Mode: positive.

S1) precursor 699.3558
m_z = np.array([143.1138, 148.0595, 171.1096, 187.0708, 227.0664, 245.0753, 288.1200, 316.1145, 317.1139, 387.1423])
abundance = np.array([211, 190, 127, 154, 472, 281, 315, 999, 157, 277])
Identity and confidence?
Formula only (level 4): C38H44F2N8O3, [M+H]+. tR 208 s.
Assigned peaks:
  187.0708 = C5H9N5O3+•
  245.0753 = C18H10F+

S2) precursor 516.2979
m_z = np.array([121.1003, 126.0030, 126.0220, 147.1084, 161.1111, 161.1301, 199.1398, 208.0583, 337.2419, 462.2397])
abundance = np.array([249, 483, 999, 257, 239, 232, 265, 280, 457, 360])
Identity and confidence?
The ion is C26H46NO7S+. tR 254 s.
Possible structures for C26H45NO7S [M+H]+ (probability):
  CC(CCC(=O)NCCS(=O)(=O)O)C1CCC2C3(O)CCC4CC(O)CCC4(C)C3CC(O)C12C, p=7%
  CC(CCC(=O)NCCS(=O)(=O)O)C1CCC2C3CC(O)C4CC(O)CCC4(C)C3CC(O)C12C, p=6%
  taurohyocholic acid, CC(CCC(=O)NCCS(=O)(=O)O)C1CCC2C3C(O)C(O)C4CC(O)CCC4(C)C3CCC12C, p=4%
  something else, p=83%
Assigned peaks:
  121.1003 = C9H13+
  126.0030 = CH4NO6+
  126.0220 = C2H8NO3S+
  337.2419 = C17H37O4S+

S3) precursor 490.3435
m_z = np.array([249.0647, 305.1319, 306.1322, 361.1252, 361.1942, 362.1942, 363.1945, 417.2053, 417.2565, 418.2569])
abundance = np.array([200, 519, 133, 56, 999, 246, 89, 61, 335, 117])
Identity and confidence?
The ion is C29H49NO3P+. This ion alone may not settle the call. tR 569 s.
Assigned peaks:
  361.1942 = C21H30O3P+
  417.2565 = C25H38O3P+ loss of C4H11N

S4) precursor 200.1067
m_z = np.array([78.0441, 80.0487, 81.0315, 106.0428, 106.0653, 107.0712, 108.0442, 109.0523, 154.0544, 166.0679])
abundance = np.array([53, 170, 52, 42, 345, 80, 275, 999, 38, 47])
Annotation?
Likely formula C13H13NO ([M+H]+, ion C13H14NO+). Likely class: Benzene and substituted derivatives. tR 327 s.
Assigned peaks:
  80.0487 = C5H6N+
  106.0653 = C7H8N+ loss of C6H6O
  108.0442 = C6H6NO+ loss of C7H8
  109.0523 = C6H7NO+•

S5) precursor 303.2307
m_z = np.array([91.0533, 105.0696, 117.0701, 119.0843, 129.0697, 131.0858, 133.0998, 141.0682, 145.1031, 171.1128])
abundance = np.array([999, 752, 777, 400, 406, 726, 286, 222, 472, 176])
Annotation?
The ion is C20H31O2+. tR 420 s.
Possible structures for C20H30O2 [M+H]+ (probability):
  Methyl-1-testosterone, CC12C=CC(=O)CC1CCC1C2CCC2(C)C1CCC2(C)O, p=7%
  Stenbolone, CC1=CC2(C)C(CCC3C2CCC2(C)C(O)CCC32)CC1=O, p=4%
  Norethandrolone, CCC1(O)CCC2C3CCC4=CC(=O)CCC4C3CCC21C, p=3%
  something else, p=86%
Assigned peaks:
  91.0533 = C7H7+
  105.0696 = C8H9+
  117.0701 = C9H9+
  119.0843 = C9H11+
  129.0697 = C10H9+
  131.0858 = C10H11+

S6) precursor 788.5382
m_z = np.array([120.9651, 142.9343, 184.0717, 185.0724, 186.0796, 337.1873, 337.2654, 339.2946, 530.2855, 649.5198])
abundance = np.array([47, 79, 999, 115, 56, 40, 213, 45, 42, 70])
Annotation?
The ion is C42H79NO10P+. Likely class: Glycerophospholipids. tR 609 s.
Assigned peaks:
  184.0717 = C9H12O4+•
  530.2855 = C26H45NO8P+

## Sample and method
Organism: Mus musculus
MS platform: maXis
Health: healthy
Method: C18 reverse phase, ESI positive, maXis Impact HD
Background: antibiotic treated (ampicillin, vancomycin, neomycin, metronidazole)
Extract: methanol-water (7:3)
Treatment: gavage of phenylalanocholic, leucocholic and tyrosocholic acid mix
Material: jejunum
Project: Antibiotic Mice All Tissue
Tags: Antibiotics, Bile Acids, Mice tissue
Repository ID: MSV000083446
